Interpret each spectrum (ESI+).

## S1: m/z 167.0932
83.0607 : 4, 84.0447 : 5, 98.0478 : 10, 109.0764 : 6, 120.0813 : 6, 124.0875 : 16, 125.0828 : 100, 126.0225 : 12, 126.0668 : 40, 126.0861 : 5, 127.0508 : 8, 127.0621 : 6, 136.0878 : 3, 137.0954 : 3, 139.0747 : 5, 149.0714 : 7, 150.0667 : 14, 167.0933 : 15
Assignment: The ion is C7H11N4O+. It comes off at 6.1 min.

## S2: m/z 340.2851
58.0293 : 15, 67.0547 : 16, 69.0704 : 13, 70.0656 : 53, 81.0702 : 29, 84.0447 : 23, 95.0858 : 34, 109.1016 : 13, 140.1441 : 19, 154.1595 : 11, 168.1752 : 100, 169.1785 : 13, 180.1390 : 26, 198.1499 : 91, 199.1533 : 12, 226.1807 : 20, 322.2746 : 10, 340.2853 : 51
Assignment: Fragments: 198.1499 C11H20NO2+, 168.1752 C11H22N+, 95.0858 C7H11+, 70.0656 C4H8N+. The ion is C20H38NO3+. It comes off at 6.0 min.

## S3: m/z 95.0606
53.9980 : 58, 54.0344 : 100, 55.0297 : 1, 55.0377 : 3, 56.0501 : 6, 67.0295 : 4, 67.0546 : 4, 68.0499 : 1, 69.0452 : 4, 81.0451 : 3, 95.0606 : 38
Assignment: Fragments: 56.0501 C3H6N+, 54.0344 C3H4N+. The ion is C5H7N2+. It comes off at 6.2 min.

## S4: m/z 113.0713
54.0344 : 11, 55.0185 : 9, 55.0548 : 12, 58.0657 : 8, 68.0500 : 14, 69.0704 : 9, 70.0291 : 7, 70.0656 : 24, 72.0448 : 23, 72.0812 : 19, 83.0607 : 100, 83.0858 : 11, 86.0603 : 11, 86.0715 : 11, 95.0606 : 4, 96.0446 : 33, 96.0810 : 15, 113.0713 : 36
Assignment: Assigned ions: 96.0446 C5H6NO+, 83.0607 C4H7N2+. The ion is C5H9N2O+. It comes off at 6.1 min.

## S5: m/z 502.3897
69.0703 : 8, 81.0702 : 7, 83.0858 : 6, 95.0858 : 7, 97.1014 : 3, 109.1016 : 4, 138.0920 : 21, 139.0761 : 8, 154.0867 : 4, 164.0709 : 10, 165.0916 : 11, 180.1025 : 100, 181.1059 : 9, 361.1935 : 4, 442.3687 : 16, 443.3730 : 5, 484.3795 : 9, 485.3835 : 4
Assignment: Ion formula probably C31H52NO4+. It comes off at 5.9 min.

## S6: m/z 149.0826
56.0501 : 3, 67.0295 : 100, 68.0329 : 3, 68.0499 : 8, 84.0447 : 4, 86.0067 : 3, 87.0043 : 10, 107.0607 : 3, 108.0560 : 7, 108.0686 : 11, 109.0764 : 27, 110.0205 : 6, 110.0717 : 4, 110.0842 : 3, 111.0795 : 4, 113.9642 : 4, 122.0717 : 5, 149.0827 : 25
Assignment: The ion is C7H9N4+. It comes off at 6.3 min.

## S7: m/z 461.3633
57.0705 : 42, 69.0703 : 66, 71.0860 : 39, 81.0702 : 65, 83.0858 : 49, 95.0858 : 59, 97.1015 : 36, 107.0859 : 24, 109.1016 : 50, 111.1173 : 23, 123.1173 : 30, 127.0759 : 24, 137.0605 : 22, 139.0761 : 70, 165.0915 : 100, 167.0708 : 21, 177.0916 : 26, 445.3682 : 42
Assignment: The ion is C29H49O4+. It comes off at 6.0 min.

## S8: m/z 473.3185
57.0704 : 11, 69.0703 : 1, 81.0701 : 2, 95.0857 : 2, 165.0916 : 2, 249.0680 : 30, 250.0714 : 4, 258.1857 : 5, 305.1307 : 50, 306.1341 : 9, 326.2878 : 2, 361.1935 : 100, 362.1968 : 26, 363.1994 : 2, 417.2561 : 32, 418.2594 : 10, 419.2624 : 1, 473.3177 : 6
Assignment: Likely formula C29H45O3P ([M+H]+, ion C29H46O3P+). Likely class: Benzene and substituted derivatives. It comes off at 6.0 min.
Candidates for C29H45O3P [M+H]+, with the chance of each: CC(C)(C)c1ccc(OP(C)(=O)Oc2ccc(C(C)(C)C)cc2C(C)(C)C)c(C(C)(C)C)c1: 0.25; bis(2,4-ditert-butylphenyl) methyl phosphite, COP(Oc1ccc(C(C)(C)C)cc1C(C)(C)C)Oc1ccc(C(C)(C)C)cc1C(C)(C)C: 0.14; Cc1cc(C(C)(C)C)c(OP(O)Oc2ccc(C(C)(C)C)cc2C(C)(C)C)c(C(C)(C)C)c1: 0.11; none of these: 0.50

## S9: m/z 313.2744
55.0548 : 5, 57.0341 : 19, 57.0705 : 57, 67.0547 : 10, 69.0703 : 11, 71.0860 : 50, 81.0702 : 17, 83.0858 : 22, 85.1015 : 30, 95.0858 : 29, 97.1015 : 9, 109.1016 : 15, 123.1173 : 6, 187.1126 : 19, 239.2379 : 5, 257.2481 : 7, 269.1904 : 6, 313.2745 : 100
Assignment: Main product ions: 95.0858 C7H11+, 85.1015 C6H13+, 71.0860 C5H11+, 57.0705 C4H9+. The ion is C19H37O3+. Likely class: Glycerolipids. It comes off at 6.1 min.

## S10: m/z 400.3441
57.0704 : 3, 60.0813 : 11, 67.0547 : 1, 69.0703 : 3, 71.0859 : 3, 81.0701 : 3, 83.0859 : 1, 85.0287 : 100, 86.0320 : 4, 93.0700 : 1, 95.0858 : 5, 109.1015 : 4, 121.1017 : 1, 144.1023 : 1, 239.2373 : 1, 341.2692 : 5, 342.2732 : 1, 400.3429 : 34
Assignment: Peaks explained: 341.2692 C20H37O4+, 109.1015 C8H13+, 95.0858 C7H11+, 85.0287 C4H5O2+, 60.0813 C3H10N+. The ion is C23H46NO4+. Likely class: Fatty Acyls. It comes off at 6.3 min.

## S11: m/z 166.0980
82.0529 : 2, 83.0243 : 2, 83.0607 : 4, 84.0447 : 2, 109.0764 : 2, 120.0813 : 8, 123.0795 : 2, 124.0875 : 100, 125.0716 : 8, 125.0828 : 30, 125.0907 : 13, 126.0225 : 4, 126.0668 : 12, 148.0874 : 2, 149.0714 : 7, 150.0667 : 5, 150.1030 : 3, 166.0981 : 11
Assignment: Assigned ions: 150.0667 C7H8N3O+, 149.0714 C8H9N2O+, 126.0668 C5H8N3O+, 125.0716 C6H9N2O+, 124.0875 C6H10N3+, 83.0607 C4H7N2+. The ion is C8H12N3O+. It comes off at 6.2 min.

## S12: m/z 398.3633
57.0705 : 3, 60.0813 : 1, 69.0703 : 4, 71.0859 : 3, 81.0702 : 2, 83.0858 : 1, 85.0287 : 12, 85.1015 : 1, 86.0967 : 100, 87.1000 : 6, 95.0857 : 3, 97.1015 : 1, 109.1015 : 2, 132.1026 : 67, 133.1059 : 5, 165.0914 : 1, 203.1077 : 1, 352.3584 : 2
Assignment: Marker ions: 86.0967 leucine/isoleucine immonium. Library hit: C(CCC)CCCCCCCCCCCCCC(=O)NC(CC(C)C)C(=O)O; C24H47NO3; [M+H]+. The spectrum does not place double bonds or branches. It comes off at 5.9 min.

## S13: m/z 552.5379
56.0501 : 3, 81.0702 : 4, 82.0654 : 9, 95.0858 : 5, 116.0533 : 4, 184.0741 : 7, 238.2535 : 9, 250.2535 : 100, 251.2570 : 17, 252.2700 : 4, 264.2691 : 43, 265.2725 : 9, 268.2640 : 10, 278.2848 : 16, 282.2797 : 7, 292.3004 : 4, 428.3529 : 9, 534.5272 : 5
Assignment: [M+H]+ of Cer 35:1;O2, C35H69NO3 (rule-based lipid annotation). It comes off at 6.0 min.

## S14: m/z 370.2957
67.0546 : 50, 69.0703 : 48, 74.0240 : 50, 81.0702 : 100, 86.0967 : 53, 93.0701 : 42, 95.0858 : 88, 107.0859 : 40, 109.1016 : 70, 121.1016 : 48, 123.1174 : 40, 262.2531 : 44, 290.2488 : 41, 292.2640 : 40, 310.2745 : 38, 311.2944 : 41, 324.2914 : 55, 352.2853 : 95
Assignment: The ion is C21H40NO4+. It comes off at 6.1 min.

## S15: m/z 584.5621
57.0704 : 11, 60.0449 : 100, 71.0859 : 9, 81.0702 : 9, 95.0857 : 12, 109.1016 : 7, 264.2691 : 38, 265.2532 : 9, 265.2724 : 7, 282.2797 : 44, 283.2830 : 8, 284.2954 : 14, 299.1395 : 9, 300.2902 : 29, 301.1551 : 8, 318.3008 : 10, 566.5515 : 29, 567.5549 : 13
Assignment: Likely formula C36H73NO4 ([M+H]+, ion C36H74NO4+). It comes off at 6.0 min.

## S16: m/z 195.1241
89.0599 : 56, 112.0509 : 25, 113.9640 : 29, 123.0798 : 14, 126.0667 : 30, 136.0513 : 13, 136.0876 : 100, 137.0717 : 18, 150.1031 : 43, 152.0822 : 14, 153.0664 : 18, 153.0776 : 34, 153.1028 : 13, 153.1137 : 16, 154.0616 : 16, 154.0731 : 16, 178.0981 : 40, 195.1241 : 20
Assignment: The ion is C9H15N4O+. Another ion of the same compound would help confirm this. It comes off at 6.3 min.

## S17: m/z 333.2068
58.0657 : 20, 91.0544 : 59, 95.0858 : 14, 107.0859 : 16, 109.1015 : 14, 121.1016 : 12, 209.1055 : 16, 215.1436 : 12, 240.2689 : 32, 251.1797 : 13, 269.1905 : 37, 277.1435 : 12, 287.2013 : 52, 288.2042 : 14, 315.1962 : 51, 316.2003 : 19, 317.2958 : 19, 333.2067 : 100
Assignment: The ion is C20H29O4+. It comes off at 6.0 min.
Candidates for C20H28O4 [M+H]+, with the chance of each: C=C1CCC2C(C)(CO)C(O)CCC2(C)C1C=CC1=CCOC1=O: 0.22; none of these: 0.78

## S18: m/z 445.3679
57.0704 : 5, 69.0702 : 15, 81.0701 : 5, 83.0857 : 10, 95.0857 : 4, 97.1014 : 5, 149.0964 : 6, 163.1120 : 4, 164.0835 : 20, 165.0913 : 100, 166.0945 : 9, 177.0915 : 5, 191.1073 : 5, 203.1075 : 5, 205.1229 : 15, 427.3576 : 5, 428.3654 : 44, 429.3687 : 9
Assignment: Fragment formulas: 165.0913 C10H13O2+, 69.0702 C5H9+. The ion is C29H49O3+. Likely class: Prenol lipids. It comes off at 5.9 min.

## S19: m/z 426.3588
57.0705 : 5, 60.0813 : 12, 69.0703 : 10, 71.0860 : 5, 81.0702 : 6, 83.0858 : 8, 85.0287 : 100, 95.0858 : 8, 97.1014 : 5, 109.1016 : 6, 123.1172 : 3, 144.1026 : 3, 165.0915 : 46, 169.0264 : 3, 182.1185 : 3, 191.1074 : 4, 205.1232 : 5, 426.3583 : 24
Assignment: Main product ions: 165.0915 C10H13O2+, 95.0858 C7H11+, 85.0287 C4H5O2+, 83.0858 C6H11+, 69.0703 C5H9+, 60.0813 C3H10N+. CAR 18:1, C25H47NO4, [M+H]+; acylcarnitine by its class-specific fragments. It comes off at 6.3 min.

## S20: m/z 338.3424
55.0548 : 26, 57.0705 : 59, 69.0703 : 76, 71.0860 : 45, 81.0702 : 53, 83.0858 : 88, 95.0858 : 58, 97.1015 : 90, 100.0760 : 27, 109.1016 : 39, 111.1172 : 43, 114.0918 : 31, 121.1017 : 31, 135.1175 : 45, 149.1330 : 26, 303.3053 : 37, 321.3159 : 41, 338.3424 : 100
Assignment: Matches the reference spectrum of FA 22:1 amide: C22H43NO, ion [M+H]+. Belongs to fatty acid amide. It comes off at 6.1 min.

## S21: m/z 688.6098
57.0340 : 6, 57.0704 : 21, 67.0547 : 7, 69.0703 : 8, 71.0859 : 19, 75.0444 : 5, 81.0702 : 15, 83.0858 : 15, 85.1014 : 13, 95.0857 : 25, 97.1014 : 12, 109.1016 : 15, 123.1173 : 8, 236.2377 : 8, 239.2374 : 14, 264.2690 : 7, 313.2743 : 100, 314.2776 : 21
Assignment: Likely formula C40H78O7 ([M+NH4]+, ion C40H82NO7+). Likely class: Glycerolipids. It comes off at 6.1 min.
Candidates for C40H78O7 [M+NH4]+, with the chance of each: CCCCCCCCCCCCCCCCCC(=O)OCC(O)COCC(O)COC(=O)CCCCCCCCCCCCCCC (in silico): 0.06; CCCCCCCCCCCCCCCCCC(=O)OCC(COC(=O)CCCCCCCCCCCCCCC)OCC(O)CO: 0.04; CCCCCCCCCCCCCCCCCC(=O)OCC(CO)OC(CO)COC(=O)CCCCCCCCCCCCCCC: 0.04; none of these: 0.86

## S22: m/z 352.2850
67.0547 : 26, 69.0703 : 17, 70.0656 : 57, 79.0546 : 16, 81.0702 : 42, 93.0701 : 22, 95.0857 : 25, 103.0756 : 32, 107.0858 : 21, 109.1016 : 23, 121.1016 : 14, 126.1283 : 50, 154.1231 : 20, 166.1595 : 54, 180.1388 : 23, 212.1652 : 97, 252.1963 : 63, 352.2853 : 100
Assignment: Assigned ions: 252.1963 C15H26NO2+, 212.1652 C12H22NO2+. The ion is C21H38NO3+. It comes off at 5.9 min.

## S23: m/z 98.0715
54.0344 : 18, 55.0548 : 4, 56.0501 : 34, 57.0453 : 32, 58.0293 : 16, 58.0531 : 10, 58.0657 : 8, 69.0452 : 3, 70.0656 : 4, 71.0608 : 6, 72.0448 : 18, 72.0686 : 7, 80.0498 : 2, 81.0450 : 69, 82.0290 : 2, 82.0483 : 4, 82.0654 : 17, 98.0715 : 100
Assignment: The ion is C4H8N3+. It comes off at 6.2 min.

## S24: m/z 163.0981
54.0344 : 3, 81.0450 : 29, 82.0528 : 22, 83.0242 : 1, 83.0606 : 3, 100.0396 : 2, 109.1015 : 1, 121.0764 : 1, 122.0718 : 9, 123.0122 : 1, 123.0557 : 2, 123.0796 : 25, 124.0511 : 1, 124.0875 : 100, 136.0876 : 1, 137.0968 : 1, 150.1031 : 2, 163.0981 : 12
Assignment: Peaks explained: 124.0875 C6H10N3+, 122.0718 C6H8N3+, 81.0450 C4H5N2+. The ion is C8H11N4+. It comes off at 6.0 min.

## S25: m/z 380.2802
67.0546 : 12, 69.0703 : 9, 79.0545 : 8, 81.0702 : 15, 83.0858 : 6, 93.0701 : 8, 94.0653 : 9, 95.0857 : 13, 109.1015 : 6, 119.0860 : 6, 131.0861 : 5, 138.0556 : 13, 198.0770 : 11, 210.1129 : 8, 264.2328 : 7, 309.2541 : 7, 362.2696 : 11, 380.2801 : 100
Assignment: Fragment formulas: 362.2696 C22H36NO3+, 198.0770 C9H12NO4+, 138.0556 C7H8NO2+, 95.0857 C7H11+, 81.0702 C6H9+, 67.0546 C5H7+. The ion is C22H38NO4+. It comes off at 5.9 min.

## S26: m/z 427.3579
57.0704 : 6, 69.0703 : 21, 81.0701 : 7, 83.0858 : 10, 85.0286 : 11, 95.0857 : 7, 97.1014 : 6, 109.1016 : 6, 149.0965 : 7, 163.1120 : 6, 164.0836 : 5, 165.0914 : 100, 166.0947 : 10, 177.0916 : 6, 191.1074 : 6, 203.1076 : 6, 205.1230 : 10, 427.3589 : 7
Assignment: The ion is C29H47O2+. Likely class: Prenol lipids. It comes off at 5.9 min.

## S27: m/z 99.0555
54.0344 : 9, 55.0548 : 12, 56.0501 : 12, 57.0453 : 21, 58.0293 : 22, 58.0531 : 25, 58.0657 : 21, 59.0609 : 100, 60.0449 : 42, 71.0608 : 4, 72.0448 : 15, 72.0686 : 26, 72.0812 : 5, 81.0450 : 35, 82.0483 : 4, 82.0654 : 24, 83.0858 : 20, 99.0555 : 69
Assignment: The ion is C4H7N2O+. It comes off at 6.0 min.

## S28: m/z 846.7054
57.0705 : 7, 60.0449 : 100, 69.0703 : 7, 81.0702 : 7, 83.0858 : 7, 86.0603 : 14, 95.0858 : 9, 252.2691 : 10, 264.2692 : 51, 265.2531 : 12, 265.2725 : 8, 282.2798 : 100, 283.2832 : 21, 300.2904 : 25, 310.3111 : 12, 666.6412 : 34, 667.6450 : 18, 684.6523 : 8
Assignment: Fragments: 666.6412 C42H84NO4+, 282.2798 C18H36NO+, 264.2692 C18H34N+, 60.0449 C2H6NO+. Likely formula C48H95NO10 ([M+H]+, ion C48H96NO10+). It comes off at 6.1 min.

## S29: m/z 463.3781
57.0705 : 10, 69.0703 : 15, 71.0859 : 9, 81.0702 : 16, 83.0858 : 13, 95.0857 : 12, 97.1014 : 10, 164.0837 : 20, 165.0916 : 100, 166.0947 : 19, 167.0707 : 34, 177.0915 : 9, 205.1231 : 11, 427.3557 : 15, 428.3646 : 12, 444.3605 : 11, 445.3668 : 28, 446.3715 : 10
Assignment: The ion is C29H51O4+. Likely class: Prenol lipids. It comes off at 5.8 min.

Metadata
Organism or sample type: Mus musculus
Instrument: Q-Exactive
Run details: material: feces
Project: assorted dataset
MassIVE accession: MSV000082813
